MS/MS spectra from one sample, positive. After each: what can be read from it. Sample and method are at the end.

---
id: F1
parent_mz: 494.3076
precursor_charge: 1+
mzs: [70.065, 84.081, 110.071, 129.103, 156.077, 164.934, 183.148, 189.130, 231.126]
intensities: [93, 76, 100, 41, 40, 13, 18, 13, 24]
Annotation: The ion is C23H40N7O5+. Likely class: Polypeptides. Eluted at 811 s. Collision energy 50.
Assigned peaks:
- 70.065 C4H8N+
- 84.081 C5H10N+
- 110.071 C5H8N3+
- 129.103 C6H13N2O+
- 156.077 C6H10N3O2+
- 183.148 C10H19N2O+

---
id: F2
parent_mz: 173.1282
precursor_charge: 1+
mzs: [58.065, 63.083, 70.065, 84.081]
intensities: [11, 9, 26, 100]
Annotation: C8H17N2O2+; most likely C8H16N2O2 as [M+H]+. No structure assigned. Eluted at 812 s. Collision energy 50.
Assigned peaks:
- 58.065 C3H8N+
- 70.065 C4H8N+
- 84.081 C5H10N+ loss of C3H7NO2

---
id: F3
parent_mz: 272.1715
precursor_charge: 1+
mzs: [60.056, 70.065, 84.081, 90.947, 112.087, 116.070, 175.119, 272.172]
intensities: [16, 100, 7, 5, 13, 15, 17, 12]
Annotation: C11H22N5O3+; most likely C11H21N5O3 as [M+H]+. No structure assigned. Likely class: Carboxylic acids and derivatives. Eluted at 812 s. Collision energy 50.
Assigned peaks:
- 70.065 C4H8N+
- 84.081 C5H10N+
- 112.087 C5H10N3+
- 116.070 C5H10NO2+
- 175.119 C6H15N4O2+ loss of C5H7NO
- 272.172 precursor
Structure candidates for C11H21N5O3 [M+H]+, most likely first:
- NC(N)=NCCCC(N)C(=O)N1CCCC1C(=O)O, p=0.40
- Prolylarginine, N=C(N)NCCCC(NC(=O)C1CCCN1)C(=O)O, p=0.07
- none of these, p=0.53

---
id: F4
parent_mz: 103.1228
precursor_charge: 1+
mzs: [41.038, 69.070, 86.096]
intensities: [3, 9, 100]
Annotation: Cadaverine, NCCCCCN; C5H14N2, [M+H]+. No standard was run. Likely class: Organonitrogen compounds. Eluted at 812 s. Collision energy 50.
Assigned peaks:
- 86.096 C5H12N+ loss of NH3
Structure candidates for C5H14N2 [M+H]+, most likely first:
- Cadaverine, NCCCCCN, p=0.91
- none of these, p=0.09

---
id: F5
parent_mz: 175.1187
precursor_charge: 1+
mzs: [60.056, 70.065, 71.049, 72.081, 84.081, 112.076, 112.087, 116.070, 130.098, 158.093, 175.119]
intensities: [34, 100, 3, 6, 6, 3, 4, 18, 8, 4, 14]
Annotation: [M+H]+, C6H14N4O2, N=C(N)NCCCC(N)C(=O)O, Arginine [level 2]. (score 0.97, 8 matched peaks) Possibly an in-source product of F3. Eluted at 812 s. Collision energy 50.
Assigned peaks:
- 70.065 C4H8N+
- 71.049 C4H7O+
- 72.081 C4H10N+
- 112.087 C5H10N3+ loss of CH5NO2
- 116.070 C5H10NO2+ from *CCCC(N)C(=O)O
- 130.098 C5H12N3O+ loss of CH3NO
- 158.093 C6H12N3O2+ loss of NH3
- 175.119 precursor

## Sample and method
Instrument: Thermo Orbitrap Exploris 240
Run type: pooled QC
Sample: material: Bacterial cells
Data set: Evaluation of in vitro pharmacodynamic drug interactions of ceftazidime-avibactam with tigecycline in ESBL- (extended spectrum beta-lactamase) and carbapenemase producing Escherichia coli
